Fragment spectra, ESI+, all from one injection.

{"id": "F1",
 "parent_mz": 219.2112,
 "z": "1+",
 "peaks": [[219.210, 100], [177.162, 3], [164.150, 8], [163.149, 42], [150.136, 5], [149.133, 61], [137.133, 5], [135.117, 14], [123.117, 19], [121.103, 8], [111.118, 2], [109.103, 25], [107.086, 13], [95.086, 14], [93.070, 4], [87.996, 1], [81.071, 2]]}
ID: Ion formula C16H27+; adduct and structure open. tR 18.0 min.
Peak assignments: 219.210 C16H27+ (precursor) | 177.162 C13H21+ (C3H6 lost) | 163.149 C12H19+ (C4H8 lost) | 149.133 C11H17+ (C5H10 lost) | 137.133 C10H17+ (C6H10 lost) | 135.117 C10H15+ (C6H12 lost) | 123.117 C9H15+ (C7H12 lost) | 121.103 C9H13+ (C7H14 lost) | 107.086 C8H11+ (C8H16 lost) | 95.086 C7H11+ (C9H16 lost) | 93.070 C7H9+ (C9H18 lost) | 81.071 C6H9+ (C10H18 lost)

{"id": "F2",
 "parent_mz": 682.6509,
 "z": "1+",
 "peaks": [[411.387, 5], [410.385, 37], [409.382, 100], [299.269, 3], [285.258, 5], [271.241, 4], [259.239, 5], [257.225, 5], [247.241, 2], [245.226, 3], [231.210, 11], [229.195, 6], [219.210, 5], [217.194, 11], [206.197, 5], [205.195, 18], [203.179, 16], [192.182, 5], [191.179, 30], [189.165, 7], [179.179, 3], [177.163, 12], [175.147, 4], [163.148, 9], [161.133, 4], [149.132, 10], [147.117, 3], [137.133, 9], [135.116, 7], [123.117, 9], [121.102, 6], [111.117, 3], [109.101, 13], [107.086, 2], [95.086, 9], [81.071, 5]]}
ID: Likely formula C46H80O2 ([M+NH4]+, ion C46H84NO2+). tR 18.0 min.
Peak assignments: 409.382 C30H49+ | 285.258 C21H33+ | 259.239 C19H31+ | 257.225 C19H29+ | 231.210 C17H27+ | 229.195 C17H25+ | 219.210 C16H27+ | 217.194 C16H25+ | 205.195 C15H25+ | 203.179 C15H23+ | 191.179 C14H23+ | 189.165 C14H21+ | 177.163 C13H21+ | 163.148 C12H19+ | 161.133 C12H17+ | 149.132 C11H17+ | 137.133 C10H17+ | 135.116 C10H15+ | 123.117 C9H15+ | 121.102 C9H13+ | 109.101 C8H13+ | 95.086 C7H11+ | 81.071 C6H9+

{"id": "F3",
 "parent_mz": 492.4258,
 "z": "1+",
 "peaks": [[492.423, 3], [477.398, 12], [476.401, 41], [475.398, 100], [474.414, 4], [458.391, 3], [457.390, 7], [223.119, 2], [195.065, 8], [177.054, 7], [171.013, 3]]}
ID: Formula only (level 4): ion C27H58NO6+; adduct uncertain. tR 18.1 min.
Peak assignments: 475.398 C27H55O6+ (NH3 lost) | 457.390 C27H53O5+ (H2O + NH3 lost)

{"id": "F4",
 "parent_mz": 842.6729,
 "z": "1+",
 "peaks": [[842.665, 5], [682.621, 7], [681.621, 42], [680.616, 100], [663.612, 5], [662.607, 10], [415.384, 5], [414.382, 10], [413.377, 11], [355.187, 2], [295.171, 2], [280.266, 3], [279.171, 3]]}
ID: Ion formula C48H92NO10+; adduct and structure open. tR 18.1 min.
Peak assignments: 842.665 C48H92NO10+ (precursor) | 680.616 C42H82NO5+ (C6H10O5 lost) | 662.607 C42H80NO4+ (C6H12O6 lost) | 413.377 C29H49O+

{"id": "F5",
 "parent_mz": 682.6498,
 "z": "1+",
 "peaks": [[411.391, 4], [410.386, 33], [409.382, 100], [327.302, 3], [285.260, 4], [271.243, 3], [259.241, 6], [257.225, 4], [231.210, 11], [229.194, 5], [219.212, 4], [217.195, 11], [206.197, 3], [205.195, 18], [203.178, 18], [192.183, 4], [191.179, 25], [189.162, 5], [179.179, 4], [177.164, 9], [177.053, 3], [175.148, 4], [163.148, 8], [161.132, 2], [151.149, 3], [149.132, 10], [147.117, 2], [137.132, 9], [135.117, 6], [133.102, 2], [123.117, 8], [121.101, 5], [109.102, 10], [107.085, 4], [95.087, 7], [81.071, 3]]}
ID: Likely formula C46H80O2 ([M+NH4]+, ion C46H84NO2+). tR 18.0 min.
Peak assignments: 409.382 C30H49+ | 285.260 C21H33+ | 259.241 C19H31+ | 231.210 C17H27+ | 229.194 C17H25+ | 219.212 C16H27+ | 217.195 C16H25+ | 205.195 C15H25+ | 203.178 C15H23+ | 191.179 C14H23+ | 189.162 C14H21+ | 179.179 C13H23+ | 177.164 C13H21+ | 175.148 C13H19+ | 163.148 C12H19+ | 149.132 C11H17+ | 137.132 C10H17+ | 135.117 C10H15+ | 123.117 C9H15+ | 121.101 C9H13+ | 109.102 C8H13+ | 95.087 C7H11+

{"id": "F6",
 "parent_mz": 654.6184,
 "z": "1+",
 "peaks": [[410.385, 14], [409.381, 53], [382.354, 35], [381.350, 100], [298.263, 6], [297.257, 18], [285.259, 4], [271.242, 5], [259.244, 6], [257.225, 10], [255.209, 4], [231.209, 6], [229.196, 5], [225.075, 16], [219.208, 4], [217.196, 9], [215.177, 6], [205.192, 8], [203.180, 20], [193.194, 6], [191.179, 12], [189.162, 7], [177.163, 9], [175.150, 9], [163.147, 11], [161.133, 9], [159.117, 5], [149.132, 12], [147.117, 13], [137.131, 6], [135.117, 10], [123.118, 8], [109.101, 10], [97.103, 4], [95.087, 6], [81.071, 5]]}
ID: Likely formula C44H76O2 ([M+NH4]+, ion C44H80NO2+). tR 17.8 min.
Peak assignments: 409.381 C30H49+ | 381.350 C28H45+ | 297.257 C22H33+ | 285.259 C21H33+ | 271.242 C20H31+ | 259.244 C19H31+ | 257.225 C19H29+ | 255.209 C19H27+ | 231.209 C17H27+ | 229.196 C17H25+ | 219.208 C16H27+ | 217.196 C16H25+ | 215.177 C16H23+ | 205.192 C15H25+ | 203.180 C15H23+ | 193.194 C14H25+ | 191.179 C14H23+ | 189.162 C14H21+ | 177.163 C13H21+ | 175.150 C13H19+ | 163.147 C12H19+ | 161.133 C12H17+ | 159.117 C12H15+ | 149.132 C11H17+ | 147.117 C11H15+ | 137.131 C10H17+ | 135.117 C10H15+ | 123.118 C9H15+ | 109.101 C8H13+ | 95.087 C7H11+ | 81.071 C6H9+

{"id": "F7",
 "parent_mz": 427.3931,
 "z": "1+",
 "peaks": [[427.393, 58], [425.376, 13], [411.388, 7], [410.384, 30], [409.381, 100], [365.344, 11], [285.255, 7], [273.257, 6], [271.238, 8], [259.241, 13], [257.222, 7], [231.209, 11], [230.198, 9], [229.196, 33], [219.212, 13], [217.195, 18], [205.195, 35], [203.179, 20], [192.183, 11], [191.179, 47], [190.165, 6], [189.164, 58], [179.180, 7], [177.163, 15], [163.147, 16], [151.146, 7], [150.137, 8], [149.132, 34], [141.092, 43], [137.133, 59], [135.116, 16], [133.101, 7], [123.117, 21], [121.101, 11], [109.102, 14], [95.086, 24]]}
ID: Ion formula C30H51O+; adduct and structure open. Likely class: Prenol lipids. tR 18.2 min.
Peak assignments: 427.393 C30H51O+ (precursor) | 409.381 C30H49+ (H2O lost) | 285.255 C21H33+ (C9H18O lost) | 273.257 C20H33+ (C10H18O lost) | 259.241 C19H31+ (C11H20O lost) | 231.209 C17H27+ (C13H24O lost) | 229.196 C17H25+ (C13H26O lost) | 219.212 C16H27+ | 217.195 C16H25+ | 205.195 C15H25+ | 203.179 C15H23+ | 191.179 C14H23+ | 189.164 C14H21+ | 179.180 C13H23+ | 177.163 C13H21+ | 163.147 C12H19+ | 151.146 C11H19+ | 149.132 C11H17+ | 137.133 C10H17+ | 135.116 C10H15+ | 133.101 C10H13+ | 123.117 C9H15+ | 121.101 C9H13+ | 109.102 C8H13+ | 95.086 C7H11+

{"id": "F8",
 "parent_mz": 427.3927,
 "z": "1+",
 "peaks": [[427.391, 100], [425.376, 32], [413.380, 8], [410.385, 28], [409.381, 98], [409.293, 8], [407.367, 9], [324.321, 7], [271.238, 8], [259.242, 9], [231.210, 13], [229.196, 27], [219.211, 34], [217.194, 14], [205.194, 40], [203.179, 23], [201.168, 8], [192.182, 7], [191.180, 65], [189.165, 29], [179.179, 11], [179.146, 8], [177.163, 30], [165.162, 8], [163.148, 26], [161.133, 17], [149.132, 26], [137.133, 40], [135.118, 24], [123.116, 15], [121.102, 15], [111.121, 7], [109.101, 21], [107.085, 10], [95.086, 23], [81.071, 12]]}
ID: Ion formula C30H51O+; adduct and structure open. tR 18.3 min.
Peak assignments: 427.391 C30H51O+ (precursor) | 413.380 C29H49O+ (CH2 lost) | 409.381 C30H49+ (H2O lost) | 271.238 C20H31+ (C10H20O lost) | 259.242 C19H31+ (C11H20O lost) | 231.210 C17H27+ (C13H24O lost) | 229.196 C17H25+ (C13H26O lost) | 219.211 C16H27+ | 217.194 C16H25+ | 205.194 C15H25+ | 203.179 C15H23+ | 191.180 C14H23+ | 189.165 C14H21+ | 179.179 C13H23+ | 177.163 C13H21+ | 165.162 C12H21+ | 163.148 C12H19+ | 161.133 C12H17+ | 149.132 C11H17+ | 137.133 C10H17+ | 135.118 C10H15+ | 123.116 C9H15+ | 121.102 C9H13+ | 109.101 C8H13+ | 107.085 C8H11+ | 95.086 C7H11+ | 81.071 C6H9+

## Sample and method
Mass spectrometer: Maxis II q-TOF
Preparation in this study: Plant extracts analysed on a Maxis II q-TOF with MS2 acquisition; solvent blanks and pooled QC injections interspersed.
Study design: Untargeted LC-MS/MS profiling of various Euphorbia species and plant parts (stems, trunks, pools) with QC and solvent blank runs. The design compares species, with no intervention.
Run type: pooled QC
Project: Various plant parts
Repository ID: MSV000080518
